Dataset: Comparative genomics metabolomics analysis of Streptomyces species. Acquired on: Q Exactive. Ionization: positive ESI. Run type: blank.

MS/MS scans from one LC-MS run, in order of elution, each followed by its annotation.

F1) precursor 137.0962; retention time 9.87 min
Peak: 70.9425, Intensity: 10
Peak: 79.0551, Intensity: 6 (C6H7+ (C3H6O lost))
Peak: 81.0343, Intensity: 5 (C5H5O+ (C4H8 lost))
Peak: 81.0705, Intensity: 29 (C6H9+ (C3H4O lost))
Peak: 88.9527, Intensity: 3
Peak: 89.1202, Intensity: 2
Peak: 91.0549, Intensity: 14 (C7H7+ (C2H6O lost))
Peak: 92.0580, Intensity: 12
Peak: 93.0706, Intensity: 12 (C7H9+ (C2H4O lost))
Peak: 95.0496, Intensity: 10 (C6H7O+ (C3H6 lost))
Peak: 95.0860, Intensity: 47 (C7H11+ (C2H2O lost))
Peak: 96.0451, Intensity: 3
Peak: 103.0341, Intensity: 2
Peak: 109.0652, Intensity: 14 (C7H9O+ (C2H4 lost))
Peak: 109.0766, Intensity: 3
Peak: 109.1015, Intensity: 25 (C8H13+ (CO lost))
Peak: 110.0604, Intensity: 2
Peak: 111.0511, Intensity: 2
Peak: 111.9688, Intensity: 4
Peak: 119.0854, Intensity: 9 (C9H11+ (H2O lost))
Peak: 122.0728, Intensity: 11 (C8H10O+•)
Peak: 129.9795, Intensity: 5
Peak: 137.0967, Intensity: 100 (C9H13O+ (precursor))
Annotation?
Composition C9H13O+; not identified further.
Chance of each structure for C9H14O2 [M+H-H2O]+: Levodione, CC1CC(=O)CC(C)(C)C1=O 5%; 6-hydroxy-4,4,6-trimethylcyclohex-2-en-1-one, CC1(C)C=CC(=O)C(C)(O)C1 5%; something else 90%

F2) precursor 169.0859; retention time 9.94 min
Peak: 70.0659, Intensity: 23
Peak: 71.0498, Intensity: 6 (C4H7O+ (C5H6O2 lost))
Peak: 79.0549, Intensity: 13 (C6H7+ (C3H6O3 lost))
Peak: 81.0342, Intensity: 2
Peak: 81.0705, Intensity: 56 (C6H9+ (C3H4O3 lost))
Peak: 83.0861, Intensity: 3
Peak: 85.0289, Intensity: 4 (C4H5O2+ (C5H8O lost))
Peak: 85.0653, Intensity: 3
Peak: 86.9563, Intensity: 6
Peak: 86.9645, Intensity: 3
Peak: 93.0702, Intensity: 2
Peak: 95.0499, Intensity: 3
Peak: 95.0860, Intensity: 9 (C7H11+ (C2H2O3 lost))
Peak: 98.0606, Intensity: 11
Peak: 99.0809, Intensity: 4 (C6H11O+ (C3H2O2 lost))
Peak: 104.9519, Intensity: 3
Peak: 105.0701, Intensity: 3
Peak: 109.0652, Intensity: 100 (C7H9O+ (C2H4O2 lost))
Peak: 109.1014, Intensity: 5
Peak: 110.0604, Intensity: 2
Peak: 111.0445, Intensity: 28 (C6H7O2+ (C3H6O lost))
Peak: 111.0809, Intensity: 4 (C7H11O+ (C2H2O2 lost))
Peak: 113.0602, Intensity: 3
Peak: 123.0807, Intensity: 62 (C8H11O+ (CH2O2 lost))
Peak: 123.1170, Intensity: 5
Peak: 126.0917, Intensity: 3
Peak: 127.0390, Intensity: 2
Peak: 127.0590, Intensity: 2
Peak: 127.0756, Intensity: 11 (C7H11O2+ (C2H2O lost))
Peak: 127.0846, Intensity: 2
Peak: 141.0909, Intensity: 3
Peak: 141.1019, Intensity: 3
Peak: 141.9510, Intensity: 2
Peak: 151.0759, Intensity: 3
Peak: 151.0869, Intensity: 4
Peak: 169.0866, Intensity: 12 (C9H13O3+ (precursor))
Identity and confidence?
Formula C9H12O3 ([M+H]+), rings plus double bonds: 4. No structure assigned.

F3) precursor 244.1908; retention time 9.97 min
Peak: 71.0499, Intensity: 1
Peak: 71.0862, Intensity: 2
Peak: 79.0548, Intensity: 3
Peak: 81.0705, Intensity: 16 (C6H9+)
Peak: 83.0861, Intensity: 14 (C6H11+)
Peak: 85.0653, Intensity: 2
Peak: 86.0605, Intensity: 2
Peak: 93.0705, Intensity: 7 (C7H9+)
Peak: 95.0860, Intensity: 13 (C7H11+)
Peak: 97.0652, Intensity: 3
Peak: 97.1017, Intensity: 9 (C7H13+)
Peak: 100.0763, Intensity: 3
Peak: 107.0860, Intensity: 10 (C8H11+)
Peak: 109.1020, Intensity: 3
Peak: 110.0965, Intensity: 2
Peak: 111.0808, Intensity: 3
Peak: 114.0917, Intensity: 2
Peak: 121.1015, Intensity: 9 (C9H13+)
Peak: 123.1170, Intensity: 1
Peak: 124.1121, Intensity: 3
Peak: 125.0963, Intensity: 2
Peak: 131.0854, Intensity: 3
Peak: 135.1169, Intensity: 2
Peak: 137.1329, Intensity: 3
Peak: 138.1280, Intensity: 2
Peak: 163.1482, Intensity: 14 (C12H19+ (CH7NO3 lost))
Peak: 172.1693, Intensity: 4
Peak: 173.1327, Intensity: 5 (C13H17+ (H9NO3 lost))
Peak: 180.1747, Intensity: 25 (C12H22N+ (CH2O2 + H2O lost))
Peak: 181.1587, Intensity: 6 (C12H21O+ (CH5NO2 lost))
Peak: 190.1594, Intensity: 1
Peak: 198.1481, Intensity: 4
Peak: 198.1852, Intensity: 5 (C12H24NO+ (CH2O2 lost))
Peak: 208.1693, Intensity: 3
Peak: 226.1802, Intensity: 100 (C13H24NO2+ (H2O lost))
Peak: 227.1642, Intensity: 2
Annotation?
C13H26NO3+; most likely C13H25NO3 as [M+H]+. No structure assigned. Likely class: Fatty Acyls.
Chance of each structure for C13H25NO3 [M+H]+: 13-amino-13-oxotridecanoic acid, NC(=O)CCCCCCCCCCCC(=O)O (in silico) 21%; something else 79%

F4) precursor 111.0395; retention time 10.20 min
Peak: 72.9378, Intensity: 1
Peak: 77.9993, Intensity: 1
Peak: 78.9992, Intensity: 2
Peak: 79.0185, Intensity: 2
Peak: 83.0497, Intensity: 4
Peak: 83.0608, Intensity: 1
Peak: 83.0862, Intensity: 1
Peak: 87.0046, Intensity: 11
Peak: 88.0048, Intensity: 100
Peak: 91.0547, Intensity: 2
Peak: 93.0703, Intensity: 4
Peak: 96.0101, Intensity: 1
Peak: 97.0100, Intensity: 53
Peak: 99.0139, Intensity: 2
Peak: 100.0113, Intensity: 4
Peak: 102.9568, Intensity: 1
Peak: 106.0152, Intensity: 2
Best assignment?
No annotation.

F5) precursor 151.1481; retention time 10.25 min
Peak: 71.0864, Intensity: 3
Peak: 77.9995, Intensity: 4
Peak: 79.0550, Intensity: 5 (C6H7+ (C5H12 lost))
Peak: 81.0705, Intensity: 32 (C6H9+ (C5H10 lost))
Peak: 83.0864, Intensity: 1
Peak: 87.0046, Intensity: 40
Peak: 91.0549, Intensity: 5
Peak: 93.0707, Intensity: 4 (C7H9+ (C4H10 lost))
Peak: 95.0500, Intensity: 4
Peak: 95.0861, Intensity: 100 (C7H11+ (C4H8 lost))
Peak: 96.0102, Intensity: 3
Peak: 99.0135, Intensity: 2
Peak: 100.0247, Intensity: 5
Peak: 105.0039, Intensity: 3
Peak: 105.0340, Intensity: 1
Peak: 105.0701, Intensity: 7
Peak: 107.0860, Intensity: 18 (C8H11+ (C3H8 lost))
Peak: 109.0653, Intensity: 6
Peak: 109.0768, Intensity: 2
Peak: 109.1016, Intensity: 73 (C8H13+ (C3H6 lost))
Peak: 110.0209, Intensity: 2
Peak: 110.0606, Intensity: 2
Peak: 113.9641, Intensity: 12
Peak: 118.0352, Intensity: 3
Peak: 118.9439, Intensity: 3
Peak: 123.0447, Intensity: 2
Peak: 123.0807, Intensity: 8
Peak: 123.0896, Intensity: 1
Peak: 123.1169, Intensity: 5 (C9H15+ (C2H4 lost))
Peak: 128.0194, Intensity: 9
Peak: 131.9747, Intensity: 11
Peak: 133.0654, Intensity: 3
Peak: 133.0759, Intensity: 1
Peak: 133.1012, Intensity: 2
Peak: 146.0301, Intensity: 2
Peak: 151.1481, Intensity: 26 (C11H19+ (precursor))
Annotation?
Composition C11H19+; not identified further.
